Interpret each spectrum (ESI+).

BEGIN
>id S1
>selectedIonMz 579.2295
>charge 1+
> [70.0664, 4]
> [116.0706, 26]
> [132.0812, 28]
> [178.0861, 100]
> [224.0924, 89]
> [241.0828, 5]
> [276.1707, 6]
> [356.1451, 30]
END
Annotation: Formula only (level 4): C32H32F2N2O6, [M+H]+. It comes off at 126 s.

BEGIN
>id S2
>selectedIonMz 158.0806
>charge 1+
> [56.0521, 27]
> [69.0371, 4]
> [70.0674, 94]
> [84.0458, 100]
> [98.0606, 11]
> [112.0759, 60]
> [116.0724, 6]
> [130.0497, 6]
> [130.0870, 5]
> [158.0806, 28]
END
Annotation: Composition C7H12NO3+; not identified further. It comes off at 126 s.
Possible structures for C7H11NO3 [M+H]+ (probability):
- 1-ethyl-5-oxopyrrolidine-2-carboxylic acid, CCN1C(=O)CCC1C(=O)O 0.12
- none of these 0.88

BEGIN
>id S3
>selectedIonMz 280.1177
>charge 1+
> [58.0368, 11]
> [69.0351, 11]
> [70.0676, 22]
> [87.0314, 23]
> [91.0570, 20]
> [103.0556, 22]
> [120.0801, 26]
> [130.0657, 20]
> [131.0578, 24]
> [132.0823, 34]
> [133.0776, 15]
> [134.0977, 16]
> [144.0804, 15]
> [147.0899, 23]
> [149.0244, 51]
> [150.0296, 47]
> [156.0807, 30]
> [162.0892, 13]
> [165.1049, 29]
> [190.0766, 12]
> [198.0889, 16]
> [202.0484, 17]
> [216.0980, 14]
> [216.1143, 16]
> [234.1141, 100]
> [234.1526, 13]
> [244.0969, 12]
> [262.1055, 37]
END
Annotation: Likely formula C14H17NO5 ([M+H]+, ion C14H18NO5+). It comes off at 127 s.

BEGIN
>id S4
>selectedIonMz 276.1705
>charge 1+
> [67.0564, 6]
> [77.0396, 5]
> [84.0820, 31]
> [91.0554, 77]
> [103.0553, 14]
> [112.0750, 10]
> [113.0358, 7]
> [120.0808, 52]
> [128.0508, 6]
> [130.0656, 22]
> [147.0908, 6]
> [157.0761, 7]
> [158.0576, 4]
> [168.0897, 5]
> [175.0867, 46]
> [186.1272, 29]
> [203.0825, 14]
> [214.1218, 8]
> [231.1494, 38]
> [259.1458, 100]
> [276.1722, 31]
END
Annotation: Composition C15H22N3O2+; not identified further. Class: Carboxylic acids and derivatives. It comes off at 128 s.

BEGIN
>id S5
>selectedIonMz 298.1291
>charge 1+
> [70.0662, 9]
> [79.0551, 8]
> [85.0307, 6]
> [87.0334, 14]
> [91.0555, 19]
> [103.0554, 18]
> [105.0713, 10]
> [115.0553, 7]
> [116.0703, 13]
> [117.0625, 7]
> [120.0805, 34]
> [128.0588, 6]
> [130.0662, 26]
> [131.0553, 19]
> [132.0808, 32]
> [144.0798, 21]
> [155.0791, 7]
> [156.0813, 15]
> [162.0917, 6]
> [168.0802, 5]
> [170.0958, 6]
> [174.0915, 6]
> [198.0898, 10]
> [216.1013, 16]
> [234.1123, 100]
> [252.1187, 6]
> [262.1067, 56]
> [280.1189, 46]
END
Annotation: Fragment formulas: 280.1189 C14H18NO5+, 262.1067 C14H16NO4+, 234.1123 C13H16NO3+, 120.0805 C8H10N+. Likely formula C14H19NO6 ([M+H]+, ion C14H20NO6+). It comes off at 128 s.
Possible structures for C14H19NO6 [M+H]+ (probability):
- O=C(O)C(Cc1ccccc1)NCC1(O)OCC(O)C1O 0.24
- O=C(O)C(Cc1ccccc1)NCC(=O)C(O)C(O)CO 0.19
- none of these 0.57

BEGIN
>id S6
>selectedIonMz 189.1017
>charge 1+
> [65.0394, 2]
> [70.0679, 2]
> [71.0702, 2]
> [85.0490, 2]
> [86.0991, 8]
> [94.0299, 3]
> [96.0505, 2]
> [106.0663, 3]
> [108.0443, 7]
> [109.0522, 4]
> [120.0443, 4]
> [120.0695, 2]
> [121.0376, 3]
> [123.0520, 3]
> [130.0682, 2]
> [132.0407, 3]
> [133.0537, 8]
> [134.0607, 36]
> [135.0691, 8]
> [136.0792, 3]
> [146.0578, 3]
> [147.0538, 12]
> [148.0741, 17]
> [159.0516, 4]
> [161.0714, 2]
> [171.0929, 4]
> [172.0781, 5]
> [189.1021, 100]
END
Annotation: Composition C11H13N2O+; not identified further. It comes off at 129 s.

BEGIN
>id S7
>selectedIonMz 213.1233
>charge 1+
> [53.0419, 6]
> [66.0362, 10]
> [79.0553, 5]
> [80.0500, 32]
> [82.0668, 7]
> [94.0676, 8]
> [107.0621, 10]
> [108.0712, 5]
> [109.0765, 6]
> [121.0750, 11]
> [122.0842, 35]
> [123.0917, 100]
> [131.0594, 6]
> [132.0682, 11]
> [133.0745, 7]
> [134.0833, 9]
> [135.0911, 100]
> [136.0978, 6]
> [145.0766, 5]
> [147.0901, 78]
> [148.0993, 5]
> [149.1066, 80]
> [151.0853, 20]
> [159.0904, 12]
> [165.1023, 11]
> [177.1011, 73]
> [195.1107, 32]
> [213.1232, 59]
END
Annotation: Composition C10H17N2O3+; not identified further. May be an in-source fragment. It comes off at 130 s.

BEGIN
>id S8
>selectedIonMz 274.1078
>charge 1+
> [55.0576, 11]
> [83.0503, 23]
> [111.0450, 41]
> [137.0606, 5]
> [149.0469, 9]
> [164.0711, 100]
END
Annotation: Ion formula probably C15H16NO4+. It comes off at 130 s.

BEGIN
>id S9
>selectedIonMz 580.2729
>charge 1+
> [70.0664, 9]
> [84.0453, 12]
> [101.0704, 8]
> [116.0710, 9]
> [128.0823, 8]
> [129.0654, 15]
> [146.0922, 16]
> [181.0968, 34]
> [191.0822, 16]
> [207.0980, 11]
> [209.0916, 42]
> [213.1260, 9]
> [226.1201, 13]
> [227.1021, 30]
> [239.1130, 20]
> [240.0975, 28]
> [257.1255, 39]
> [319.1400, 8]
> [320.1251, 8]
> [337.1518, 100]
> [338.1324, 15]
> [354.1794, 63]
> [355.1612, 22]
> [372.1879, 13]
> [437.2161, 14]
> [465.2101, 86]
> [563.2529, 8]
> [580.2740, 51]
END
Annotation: Likely formula C25H37N7O9 ([M+H]+, ion C25H38N7O9+). It comes off at 131 s.
Possible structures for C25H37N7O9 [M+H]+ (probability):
- NC(=O)CCC(NC(=O)C1CCCN1C(=O)C1CCC(=O)N1)C(=O)NC(CCC(N)=O)C(=O)N1CCCC1C(=O)O (in silico) 0.17
- none of these 0.83

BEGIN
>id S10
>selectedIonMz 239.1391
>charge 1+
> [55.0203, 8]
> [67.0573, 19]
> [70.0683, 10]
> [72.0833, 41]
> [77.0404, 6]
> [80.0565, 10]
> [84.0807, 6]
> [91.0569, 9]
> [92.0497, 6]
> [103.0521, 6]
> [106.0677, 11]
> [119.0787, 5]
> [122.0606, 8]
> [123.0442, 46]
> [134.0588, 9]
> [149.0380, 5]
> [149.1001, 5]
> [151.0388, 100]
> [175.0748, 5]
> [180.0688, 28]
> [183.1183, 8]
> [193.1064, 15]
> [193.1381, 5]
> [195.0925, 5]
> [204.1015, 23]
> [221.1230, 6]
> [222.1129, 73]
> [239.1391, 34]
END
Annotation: Fragments: 222.1129 C12H16NO3+, 204.1015 C12H14NO2+, 151.0388 C8H7O3+, 123.0442 C7H7O2+, 122.0606 C7H8NO+, 84.0807 C5H10N+. Likely formula C12H18N2O3 ([M+H]+, ion C12H19N2O3+). It comes off at 132 s.

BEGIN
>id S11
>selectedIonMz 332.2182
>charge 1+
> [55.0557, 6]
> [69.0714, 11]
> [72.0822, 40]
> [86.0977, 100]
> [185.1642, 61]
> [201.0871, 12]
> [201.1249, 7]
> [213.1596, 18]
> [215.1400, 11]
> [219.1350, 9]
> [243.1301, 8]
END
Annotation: Likely formula C15H29N3O5 ([M+H]+, ion C15H30N3O5+). It comes off at 132 s.
Possible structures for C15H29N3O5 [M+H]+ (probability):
- Leu-Val-Thr, CC(C)CC(N)C(=O)NC(C(=O)NC(C(=O)O)C(C)O)C(C)C 0.09
- Val-Leu-Thr, CC(C)CC(NC(=O)C(N)C(C)C)C(=O)NC(C(=O)O)C(C)O 0.05
- Ile-Val-Thr, CCC(C)C(N)C(=O)NC(C(=O)NC(C(=O)O)C(C)O)C(C)C 0.04
- none of these 0.82

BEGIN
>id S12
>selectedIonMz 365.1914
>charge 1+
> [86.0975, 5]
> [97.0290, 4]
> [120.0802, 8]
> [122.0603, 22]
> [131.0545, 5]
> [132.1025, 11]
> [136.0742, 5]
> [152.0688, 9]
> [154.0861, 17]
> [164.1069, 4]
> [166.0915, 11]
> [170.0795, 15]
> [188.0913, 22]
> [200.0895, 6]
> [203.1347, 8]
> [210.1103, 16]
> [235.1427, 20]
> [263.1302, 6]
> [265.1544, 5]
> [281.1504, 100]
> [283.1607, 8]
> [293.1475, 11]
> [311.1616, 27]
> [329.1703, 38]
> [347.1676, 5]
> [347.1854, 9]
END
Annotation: Likely formula C15H28N2O8 ([M+H]+, ion C15H29N2O8+). It comes off at 132 s.

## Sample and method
Source given for the study: vinegar
MS platform: Agilent 5977B,  TripleTOF5600
This injection: material: commercial vinegar
Project: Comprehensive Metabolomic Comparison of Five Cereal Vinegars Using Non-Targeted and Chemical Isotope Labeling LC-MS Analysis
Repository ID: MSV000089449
